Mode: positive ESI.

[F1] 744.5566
[184.078, 100] = C12H10NO+; [86.104, 19]; [125.005, 19]; [603.534, 18] = C39H71O4+; [81.077, 8]
[95.092, 7]; [604.536, 7]; [83.093, 5]; [601.520, 5] = C39H69O4+; [93.076, 4]
[185.080, 4]; [79.061, 4]; [308.295, 4]; [97.108, 4]; [109.108, 4]
Composition C41H79NO8P+; not identified further. Likely class: Glycerophospholipids. Confidence 0.93. Retention time: 6.0 min.

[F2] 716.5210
[184.078, 100] = C12H10NO+; [575.503, 45] = C37H67O4+; [86.102, 36]; [95.093, 33]; [125.006, 17]
[85.107, 12]; [83.093, 12]; [576.511, 11] = C33H71NO4P+; [121.107, 9]; [577.515, 9]
[218.097, 8]; [98.993, 7]; [81.078, 7]; [185.077, 7]; [678.696, 6]
[439.341, 6] = C26H47O5+; [142.967, 6]; [177.039, 6]; [89.060, 5]; [201.053, 5] = C5H14O6P+
[337.274, 5] = C21H37O3+; [98.067, 5]
Composition C39H75NO8P+; not identified further. Likely class: Glycerophospholipids. Confidence 0.93. Retention time: 5.7 min.

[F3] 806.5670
[184.078, 100] = C12H10NO+; [86.104, 24]; [125.006, 13]; [146.987, 9]; [185.082, 7]
[87.107, 3]; [81.078, 3]
Likely formula C46H80NO8P ([M+H]+, ion C46H81NO8P+). Likely class: Glycerophospholipids. Confidence 0.96. Retention time: 6.1 min.

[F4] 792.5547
[184.078, 100] = C12H10NO+; [86.104, 29]; [125.006, 16]; [81.077, 11]; [95.093, 10]
[651.533, 8]; [605.552, 5] = C39H73O4+; [91.061, 4]; [79.061, 4]; [186.085, 4]
[185.076, 3]; [109.106, 3]
Composition C45H79NO8P+; not identified further. Likely class: Glycerophospholipids. Confidence 0.99. Retention time: 5.8 min.

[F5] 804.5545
[184.078, 100] = C12H10NO+; [86.104, 24]; [125.006, 16]; [146.988, 6]; [185.081, 4]
Lipid PC 38:7 (C46H78NO8P, [M+H]+); chains and positions are not fixed. Confidence 0.96. Retention time: 5.7 min.

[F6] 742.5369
[184.078, 100] = C12H10NO+; [601.520, 58] = C39H69O4+; [95.092, 44]; [81.078, 28]; [86.104, 27]
[602.524, 24]; [125.005, 20]; [599.503, 18]; [83.093, 16]; [742.541, 11] = precursor
[93.079, 10]; [79.063, 9]; [121.106, 9]; [123.122, 9]; [600.511, 9] = C35H71NO4P+
[306.282, 8] = C20H36NO+; [109.108, 8]; [91.061, 7]; [107.092, 7]; [111.086, 7]
[339.297, 7]; [133.107, 6]
Composition C41H77NO8P+; not identified further. Confidence 1.00. Retention time: 5.6 min.

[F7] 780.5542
[184.078, 100] = C12H10NO+; [86.104, 26]; [125.006, 17]; [185.080, 4]
Composition C42H80NNaO8P+; not identified further. Likely class: Glycerophospholipids. This ion alone may not settle the call. Confidence 0.93. Retention time: 5.8 min.

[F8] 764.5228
[184.080, 100]; [125.005, 36]; [623.503, 35]; [185.080, 17]; [624.514, 17] = C37H71NO4P+
[86.104, 17]; [95.092, 16]; [93.078, 16]; [79.060, 10]; [85.109, 9]
[117.077, 9]; [105.072, 8]; [91.062, 7]; [313.279, 7]; [87.048, 6]
[145.111, 6]; [83.093, 5]; [577.524, 5] = C37H69O4+; [578.523, 5]; [283.017, 5] = C15H8O4P+
[171.121, 4]; [478.291, 4] = C23H45NO7P+
Fragments are those of a phosphatidylethanolamine. Mass fits PE 38:6, C43H74NO8P, as [M+H]+. Sum composition; the individual chains are not resolved. Retention time: 5.3 min.

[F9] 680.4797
[495.268, 100] = C30H40O4P+; [551.330, 86] = C34H48O4P+; [439.203, 82] = C26H32O4P+; [383.145, 67] = C22H24O4P+; [327.081, 61]
[607.391, 53] = C38H56O4P+ (loss of C4H11N); [677.409, 27]; [328.083, 26]; [251.048, 24] = C12H12O4P+; [608.390, 24] = C37H55NO4P+ (loss of C5H12)
[663.461, 24] = C42H64O4P+ (loss of NH3); [440.209, 23]; [496.272, 21]; [552.334, 20]; [664.459, 18]
[250.253, 17] = C17H32N+; [147.122, 17]; [678.397, 15]; [384.143, 12]; [264.269, 11] = C18H34N+
[497.273, 9]; [308.121, 9]
Composition C42H67NO4P+; not identified further. Likely class: Organic phosphoric acids and derivatives. Confidence 0.94. Retention time: 7.0 min.

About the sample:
Acquired on: impact
Run type: pooled QC
Method: organic extract, LC-MS positive
Project: Leishmania major ear infection Apr 2017
Keywords: cutaneous leishmaniasis, ear
